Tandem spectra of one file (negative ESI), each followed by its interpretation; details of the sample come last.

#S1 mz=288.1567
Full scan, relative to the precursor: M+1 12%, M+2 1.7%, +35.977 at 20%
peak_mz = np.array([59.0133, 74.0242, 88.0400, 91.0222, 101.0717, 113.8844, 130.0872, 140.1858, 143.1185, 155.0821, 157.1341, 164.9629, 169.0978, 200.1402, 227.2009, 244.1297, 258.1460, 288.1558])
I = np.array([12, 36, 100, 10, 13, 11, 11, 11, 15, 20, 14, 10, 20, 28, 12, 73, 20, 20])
ann = ["C2H3O2-", "C2H4NO2-", "C3H6NO2-", "", "C4H9N2O-", "", "C6H12NO2-", "", "C7H15N2O-", "C7H11N2O2-", "C8H17N2O-", "", "C8H13N2O2-", "C9H18N3O2- (C3H4O3 lost)", "", "C10H18N3O4- (C2H4O lost)", "C11H20N3O4- (CH2O lost)", "precursor"]
Result: C12H22N3O5-; most likely C12H23N3O5 as [M-H]-. No structure assigned. Estimated probability 0.97. Eluted at 181 s. Energy setting: 35.

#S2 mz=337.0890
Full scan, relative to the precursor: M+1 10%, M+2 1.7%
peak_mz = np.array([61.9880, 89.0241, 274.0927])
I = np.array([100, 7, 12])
ann = ["", "C3H5O3-", ""]
Result: Ion formula probably C11H17N2O10-. Estimated probability 0.68. Eluted at 169 s. Energy setting: 35.

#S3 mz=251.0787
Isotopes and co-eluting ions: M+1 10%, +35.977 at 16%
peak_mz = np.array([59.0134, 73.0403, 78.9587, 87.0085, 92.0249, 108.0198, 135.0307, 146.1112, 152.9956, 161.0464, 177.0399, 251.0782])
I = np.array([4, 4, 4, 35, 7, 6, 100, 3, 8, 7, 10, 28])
ann = ["C2H3O2-", "", "", "C3H3O3-", "C4H2N3-", "C4H2N3O-", "C5H3N4O-", "", "", "C7H5N4O- (C3H6O3 lost)", "", "precursor"]
Result: Composition C10H11N4O4-; not identified further. Estimated probability 1.00. Eluted at 178 s. Energy setting: 35.

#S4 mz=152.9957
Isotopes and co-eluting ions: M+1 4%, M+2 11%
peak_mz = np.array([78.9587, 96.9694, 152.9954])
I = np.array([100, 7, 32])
ann = ["O3P- (C3H6O2 lost)", "H2O4P- (C3H4O lost)", "precursor"]
Result: Composition C3H6O5P-; not identified further. Likely class: Organic phosphoric acids and derivatives. Estimated probability 0.99. Eluted at 179 s. Energy setting: 35.

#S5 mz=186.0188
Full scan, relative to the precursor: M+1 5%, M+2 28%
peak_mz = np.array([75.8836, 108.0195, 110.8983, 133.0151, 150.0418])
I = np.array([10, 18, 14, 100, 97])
ann = ["", "C4H2N3O- (CH3ClN2 lost)", "", "", "C5H4N5O- (HCl lost)"]
Result: Composition C5H5ClN5O-; not identified further. Estimated probability 0.98. Eluted at 229 s. Energy setting: 35.
Possible structures for C5H5N5O [M+Cl]- (probability): guanine, Nc1nc(O)c2[nH]cnc2n1: 0.35; none of these: 0.65

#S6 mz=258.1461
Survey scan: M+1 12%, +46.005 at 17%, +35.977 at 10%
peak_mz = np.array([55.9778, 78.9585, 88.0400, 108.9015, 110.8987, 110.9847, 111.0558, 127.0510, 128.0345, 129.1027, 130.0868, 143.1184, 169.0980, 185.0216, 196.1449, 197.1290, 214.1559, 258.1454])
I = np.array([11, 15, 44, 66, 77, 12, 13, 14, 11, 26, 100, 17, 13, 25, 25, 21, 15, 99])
ann = ["", "", "C3H6NO2-", "", "", "", "C5H7N2O-", "C5H7N2O2-", "C5H6NO3-", "C6H13N2O-", "C6H12NO2-", "C7H15N2O-", "C8H13N2O2- (C3H7NO2 lost)", "", "C10H18N3O- (CH2O3 lost)", "C10H17N2O2- (CH3NO2 lost)", "C10H20N3O2- (CO2 lost)", "precursor"]
Result: C11H20N3O4-; most likely C11H21N3O4 as [M-H]-. No structure assigned. Likely class: Carboxylic acids and derivatives. Estimated probability 0.97. Eluted at 183 s. Energy setting: 35.

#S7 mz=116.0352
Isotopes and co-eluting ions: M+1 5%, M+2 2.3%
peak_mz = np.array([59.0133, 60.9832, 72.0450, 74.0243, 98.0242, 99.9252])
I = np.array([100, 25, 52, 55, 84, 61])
ann = ["C2H3O2- (C2H3NO lost)", "", "C3H6NO- (CO2 lost)", "C2H4NO2- (C2H2O lost)", "C4H4NO2- (H2O lost)", ""]
Result: C4H6NO3-; most likely C4H7NO3 as [M-H]-. No structure assigned. Estimated probability 0.97. Eluted at 143 s. Energy setting: 35.

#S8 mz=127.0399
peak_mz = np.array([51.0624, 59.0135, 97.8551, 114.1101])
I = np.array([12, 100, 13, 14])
ann = ["", "C2H3O2- (C4H4O lost)", "", ""]
Result: Composition C6H7O3-; not identified further. Estimated probability 0.93. Eluted at 194 s. Energy setting: 35.

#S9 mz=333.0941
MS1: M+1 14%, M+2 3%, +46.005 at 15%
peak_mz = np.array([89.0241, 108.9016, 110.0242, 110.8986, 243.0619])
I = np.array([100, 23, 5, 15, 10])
ann = ["C3H5O3-", "", "C5H4NO2-", "", "C9H11N2O6- (C3H6O3 lost)"]
Result: Ion formula probably C12H17N2O9-. Estimated probability 0.60. Eluted at 158 s. Energy setting: 35.

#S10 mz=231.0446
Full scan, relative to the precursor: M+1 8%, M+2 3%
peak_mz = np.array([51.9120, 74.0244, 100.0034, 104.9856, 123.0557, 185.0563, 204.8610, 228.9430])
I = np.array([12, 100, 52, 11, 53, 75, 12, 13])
ann = ["", "C2H4NO2-", "C3H2NO3-", "", "C6H7N2O-", "C7H9N2O4- (CH2S lost)", "", ""]
Result: C8H11N2O4S-; most likely C8H12N2O4S as [M-H]-. No structure assigned. Estimated probability 0.95. Eluted at 166 s. Energy setting: 35.

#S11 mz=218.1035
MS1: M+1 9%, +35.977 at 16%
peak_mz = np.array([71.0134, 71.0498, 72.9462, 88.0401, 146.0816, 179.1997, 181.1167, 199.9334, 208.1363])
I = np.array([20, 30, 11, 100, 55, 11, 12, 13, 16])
ann = ["C3H3O2-", "C4H7O-", "", "C3H6NO2-", "C6H12NO3- (C3H4O2 lost)", "", "", "", ""]
Result: Composition C9H16NO5-; not identified further. Likely class: Organooxygen compounds. Estimated probability 1.00. Eluted at 201 s. Energy setting: 35.

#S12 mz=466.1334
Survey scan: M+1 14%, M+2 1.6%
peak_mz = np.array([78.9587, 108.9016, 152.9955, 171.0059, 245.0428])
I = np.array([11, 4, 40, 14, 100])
ann = ["O3P-", "", "C3H6O5P-", "C3H8O6P-", "C6H14O8P-"]
Result: Formula only (level 4): ion C14H29NO14P-; adduct uncertain. Eluted at 305 s. Energy setting: 35.

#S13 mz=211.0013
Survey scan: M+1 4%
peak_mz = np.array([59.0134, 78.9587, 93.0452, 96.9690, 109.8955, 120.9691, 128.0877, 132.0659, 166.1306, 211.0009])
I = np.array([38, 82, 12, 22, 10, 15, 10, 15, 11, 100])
ann = ["C2H3O2-", "O3P-", "", "H2O4P-", "", "C2H2O4P- (C3H6O3 lost)", "", "", "", "precursor"]
Result: C5H8O7P-; most likely C5H9O7P as [M-H]-. No structure assigned. Estimated probability 0.95. Eluted at 181 s. Energy setting: 35.
Possible structures for C5H9O7P [M-H]- (probability): O=P1(O)OC2OCC(O)C(O)C2O1: 0.15; O=P1(O)OC2OC(CO)C(O)C2O1: 0.14; none of these: 0.71

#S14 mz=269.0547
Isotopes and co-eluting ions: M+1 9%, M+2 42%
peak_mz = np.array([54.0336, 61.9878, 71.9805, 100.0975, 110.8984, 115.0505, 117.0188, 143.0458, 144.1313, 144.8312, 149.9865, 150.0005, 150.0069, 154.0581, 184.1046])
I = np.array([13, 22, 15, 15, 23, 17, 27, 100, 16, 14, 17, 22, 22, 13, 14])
ann = ["", "", "", "", "", "C4H7N2O2-", "C4H5O4-", "C5H7N2O3-", "", "", "", "", "", "", ""]
Result: Composition C8H14ClN2O6-; not identified further. Another ion of the same compound would help confirm this. Estimated probability 0.96. Eluted at 245 s. Energy setting: 35.

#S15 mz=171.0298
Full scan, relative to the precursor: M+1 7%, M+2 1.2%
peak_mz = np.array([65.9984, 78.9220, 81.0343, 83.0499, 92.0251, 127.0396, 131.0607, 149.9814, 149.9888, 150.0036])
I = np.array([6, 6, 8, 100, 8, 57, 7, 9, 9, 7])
ann = ["", "", "C5H5O- (C2H2O4 lost)", "C5H7O- (C2O4 lost)", "", "C6H7O3- (CO2 lost)", "", "", "", ""]
Result: C7H7O5-; most likely C7H8O5 as [M-H]-. No structure assigned. Estimated probability 0.94. Eluted at 185 s. Energy setting: 35.
Possible structures for C7H8O5 [M-H]- (probability): 2-oxohept-4-enedioate, O=C(O)CC=CCC(=O)C(=O)O: 0.13; 2-methylidene-3-oxohexanedioic acid, C=C(C(=O)O)C(=O)CCC(=O)O: 0.09; none of these: 0.78

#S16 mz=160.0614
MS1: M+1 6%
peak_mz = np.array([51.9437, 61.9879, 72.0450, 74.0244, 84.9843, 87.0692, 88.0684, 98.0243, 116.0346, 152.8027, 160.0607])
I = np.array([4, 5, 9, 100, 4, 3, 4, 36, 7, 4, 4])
ann = ["", "", "C3H6NO- (C3H4O3 lost)", "C2H4NO2- (C4H6O2 lost)", "", "", "", "C4H4NO2- (C2H6O2 lost)", "C4H6NO3- (C2H4O lost)", "", "precursor"]
Result: C6H10NO4-; most likely C6H11NO4 as [M-H]-. No structure assigned. Estimated probability 0.98. Eluted at 178 s. Energy setting: 35.
Possible structures for C6H11NO4 [M-H]- (probability): N-acetyl-threonine, CC(=O)NC(C(=O)O)C(C)O: 0.26; 3-hydroxybutyroyl glycine, CC(O)CC(=O)NCC(=O)O: 0.05; none of these: 0.69

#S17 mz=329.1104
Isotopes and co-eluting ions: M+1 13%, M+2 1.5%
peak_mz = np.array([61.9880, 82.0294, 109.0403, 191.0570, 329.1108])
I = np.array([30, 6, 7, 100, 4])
ann = ["", "C4H4NO-", "C5H5N2O-", "C8H7N4O2-", "precursor"]
Result: Formula only (level 4): ion C12H17N4O7-; adduct uncertain. Eluted at 158 s. Energy setting: 35.

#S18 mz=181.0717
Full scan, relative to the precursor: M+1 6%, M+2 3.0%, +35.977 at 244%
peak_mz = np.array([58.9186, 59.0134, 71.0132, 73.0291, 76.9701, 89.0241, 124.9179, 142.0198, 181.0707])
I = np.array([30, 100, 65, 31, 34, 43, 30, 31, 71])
ann = ["", "C2H3O2-", "C3H3O2-", "C3H5O2-", "", "C3H5O3- (C3H8O3 lost)", "", "", "precursor"]
Result: C6H13O6-; most likely C6H14O6 as [M-H]-. No structure assigned. Likely class: Organooxygen compounds. Estimated probability 0.99. Eluted at 328 s. Energy setting: 35.
Possible structures for C6H14O6 [M-H]- (probability): Mannitol, OCC(O)C(O)C(O)C(O)CO: 0.48; hexane-1,1,2,4,5,6-hexol, OCC(O)C(O)CC(O)C(O)O: 0.05; 3-(hydroxymethyl)pentane-1,2,3,4,5-pentol, OCC(O)C(O)(CO)C(O)CO: 0.04; none of these: 0.43

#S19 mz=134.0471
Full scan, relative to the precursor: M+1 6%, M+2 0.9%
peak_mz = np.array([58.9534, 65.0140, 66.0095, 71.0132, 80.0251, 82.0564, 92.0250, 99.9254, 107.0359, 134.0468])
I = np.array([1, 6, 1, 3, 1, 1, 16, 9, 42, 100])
ann = ["", "C3HN2- (C2H3N3 lost)", "", "", "C3H2N3- (C2H2N2 lost)", "", "C4H2N3- (CH2N2 lost)", "", "C4H3N4- (HCN lost)", "precursor"]
Result: [M-H]-, C5H5N5, Nc1ncnc2[nH]cnc12, Adenine [level 2]. Eluted at 151 s. Energy setting: 35.

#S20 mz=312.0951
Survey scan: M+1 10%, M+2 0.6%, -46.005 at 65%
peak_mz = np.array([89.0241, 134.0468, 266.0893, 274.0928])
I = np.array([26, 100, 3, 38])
ann = ["C3H5O3-", "C5H4N5-", "", ""]
Result: Composition C11H14N5O6-; not identified further. Estimated probability 0.97. Eluted at 165 s. Energy setting: 35.

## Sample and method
Sample origin: Vibrio cholerae
Acquired on: Thermo Fusion Orbitrap
Study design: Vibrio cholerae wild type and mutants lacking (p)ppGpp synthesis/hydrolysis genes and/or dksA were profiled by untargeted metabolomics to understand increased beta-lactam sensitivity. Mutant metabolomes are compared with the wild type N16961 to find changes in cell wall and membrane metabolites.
Strain: N16961 background
Method: hilic neg
Material: bacterial cells
Dataset: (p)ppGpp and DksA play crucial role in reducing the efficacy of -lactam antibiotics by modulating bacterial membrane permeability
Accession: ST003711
